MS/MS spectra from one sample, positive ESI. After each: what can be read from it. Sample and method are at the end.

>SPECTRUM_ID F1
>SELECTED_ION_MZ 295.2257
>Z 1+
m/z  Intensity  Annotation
179.1430  100  C12H19O+
71.0858  41  C5H11+
93.0698  39  C7H9+
135.1167  39  C10H15+
277.2156  38  C18H29O2+ (loss of H2O)
99.0804  33  C6H11O+
81.0700  32  C6H9+
121.1011  30  C9H13+
107.0854  27  C8H11+
95.0854  25  C7H11+
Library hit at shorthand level: FA 18:3;O | C18H30O3 | [M+H]+. tR 269 s.

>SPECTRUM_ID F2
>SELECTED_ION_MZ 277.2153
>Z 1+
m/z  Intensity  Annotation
93.0698  100  C7H9+
179.1429  89  C12H19O+ (loss of C6H10O)
277.2156  88  C18H29O2+ precursor
135.1167  85  C10H15+
107.0854  72  C8H11+
121.1011  69  C9H13+
71.0858  66  C5H11+
81.0700  65  C6H9+
79.0543  51  C6H7+
95.0854  48  C7H11+
Ion formula C18H29O2+; adduct and structure open. tR 269 s.

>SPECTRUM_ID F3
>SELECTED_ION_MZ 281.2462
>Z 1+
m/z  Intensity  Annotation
69.0702  100  C5H9+
97.1012  97  C7H13+
83.0856  90  C6H11+
245.2262  61  C18H29+ (loss of 2 H2O)
81.0700  60  C6H9+
95.0855  58  C7H11+
111.1168  43  C8H15+
263.2366  41  C18H31O+ (loss of H2O)
109.1012  41  C8H13+
133.1012  36  C10H13+
Ion formula C18H33O2+; adduct and structure open. tR 271 s.

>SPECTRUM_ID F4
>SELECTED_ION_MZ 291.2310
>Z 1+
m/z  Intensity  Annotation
93.0699  100  C7H9+
291.2310  95  C19H31O2+ precursor
107.0855  65  C8H11+
81.0700  61  C6H9+
121.1011  56  C9H13+
135.1168  50  C10H15+
95.0855  45  C7H11+
79.0544  44  C6H7+
119.0855  39  C9H11+
133.1011  39  C10H13+
Ion formula C19H31O2+; adduct and structure open. tR 276 s.

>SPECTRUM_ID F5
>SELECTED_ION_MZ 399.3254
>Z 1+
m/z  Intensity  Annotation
399.3258  100  C27H43O2+ precursor
95.0855  46  C7H11+
161.1324  36  C12H17+
215.1794  36  C16H23+
135.1167  34  C10H15+
81.0700  34  C6H9+
147.1167  32  C11H15+
109.1012  31  C8H13+
175.1481  27  C13H19+
121.1011  25  C9H13+
Level 3: related to the [M+H-2H2O]+ ion of ChenoDeoxyCholic acid, CC(CCC(=O)O)C1CCC2C3C(O)CC4CC(O)CCC4(C)C3CCC12C, with +C3H6 (+42.0470 Da). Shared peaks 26, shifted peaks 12. Ion formula C27H43O2+. The scaffold is a hypothesis. tR 276 s.

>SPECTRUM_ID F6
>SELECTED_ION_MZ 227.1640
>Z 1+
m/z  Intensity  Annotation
81.0700  100  C6H9+
149.1325  90  C11H17+ (loss of C2H6O3)
67.0546  73  C5H7+
93.0699  72  C7H9+
159.1168  44  C12H15+ (loss of CH8O3)
107.0855  38  C8H11+
95.0854  32  C7H11+
195.1379  31
135.1167  30  C10H15+ (loss of C3H8O3)
121.1011  28  C9H13+
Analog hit: Dodecanedioic acid | O=C(O)CCCCCCCCCCC(=O)O | [M+H-H2O]+ | delta +14.0157 | +CH2. (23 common, 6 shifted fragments) That gives C13H23O3+. The formula is firmer than the structure. tR 277 s.

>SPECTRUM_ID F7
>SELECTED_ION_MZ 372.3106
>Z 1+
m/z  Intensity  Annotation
89.0597  100
133.0859  56
73.0286  34  C3H5O2+
327.2007  12
177.1123  11
90.0629  9
134.0893  7
95.0853  6  C7H11+
81.0700  6  C6H9+
109.1012  5  C8H13+
C21H42NO4+; most likely C21H38O4 as [M+NH4]+. No structure assigned. tR 277 s.

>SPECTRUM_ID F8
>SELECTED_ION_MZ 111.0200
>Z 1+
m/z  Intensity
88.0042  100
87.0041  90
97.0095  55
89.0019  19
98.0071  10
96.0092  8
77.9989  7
No confident match or formula. tR 278 s.

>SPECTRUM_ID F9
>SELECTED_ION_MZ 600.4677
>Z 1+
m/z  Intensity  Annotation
89.0597  100  C4H9O2+
133.0859  58  C6H13O3+
57.0703  37  C4H9+
71.0858  35  C5H11+
85.1012  25  C6H13+
177.1121  20  C8H17O4+
87.0441  8  C4H7O2+
117.0909  8  C6H13O2+
73.0650  6  C4H9O+
111.1167  6  C8H15+
[M+NH4]+, C30H62O10, CCCCCCCCCCCCOCCOCCOCCOCCOCCOCCOCCOCCOCCO, Polidocanol [level 2] The spectrum does not place double bonds or branches. tR 278 s.

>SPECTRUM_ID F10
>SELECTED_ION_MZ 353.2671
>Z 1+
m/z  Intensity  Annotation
353.2663  100  C21H37O4+ precursor
335.2576  18  C21H35O3+ (loss of H2O)
317.2472  17  C21H33O2+ (loss of 2 H2O)
165.1273  14  C11H17O+
71.0858  7  C5H11+
95.0855  6  C7H11+
81.0700  6  C6H9+
99.0804  5  C6H11O+
289.2515  5  C20H33O+ (loss of CH2O2 + H2O)
209.1899  4
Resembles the [M+H]+ spectrum of FA 18:2;O (m/z 297.2424); the precursor differs by +C3H4O. 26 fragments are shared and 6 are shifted. Likely C21H36O4, observed as [M+H]+. Treat the relationship as a lead only. tR 279 s.

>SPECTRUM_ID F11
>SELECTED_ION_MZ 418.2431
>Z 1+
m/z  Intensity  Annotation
187.0236  100  C7H7O6+
399.3258  80
141.0182  52  C6H5O4+
169.0131  51  C7H5O5+
215.0186  47  C8H7O7+
400.3291  45
159.0288  45  C6H7O5+
95.0855  39  C7H11+
271.0809  35
81.0700  33  C6H9+
C20H36NO8+; most likely C20H32O8 as [M+NH4]+. No structure assigned. tR 280 s.

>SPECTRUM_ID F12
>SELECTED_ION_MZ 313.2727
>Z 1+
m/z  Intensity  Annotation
95.0855  100  C7H11+
81.0700  89  C6H9+
69.0702  83  C5H9+
83.0857  79  C6H11+
97.1012  78  C7H13+
109.1013  58  C8H13+
57.0704  57  C4H9+
71.0858  53  C5H11+
245.2263  42  C18H29+ (loss of CH8O3)
67.0546  39  C5H7+
Ion formula C19H37O3+; adduct and structure open. tR 280 s.
Structure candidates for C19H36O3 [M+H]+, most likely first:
  CCCCCCCCC1OC1CCCCCCCC(=O)OC, p=11%
  something else, p=89%

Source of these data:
Source given for the study: environmental samples
Acquired on: Q Exactive
Preparation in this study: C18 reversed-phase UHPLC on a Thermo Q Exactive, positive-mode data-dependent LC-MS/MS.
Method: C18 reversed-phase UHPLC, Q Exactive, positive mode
Project: EMP 500 Metabolomics
MassIVE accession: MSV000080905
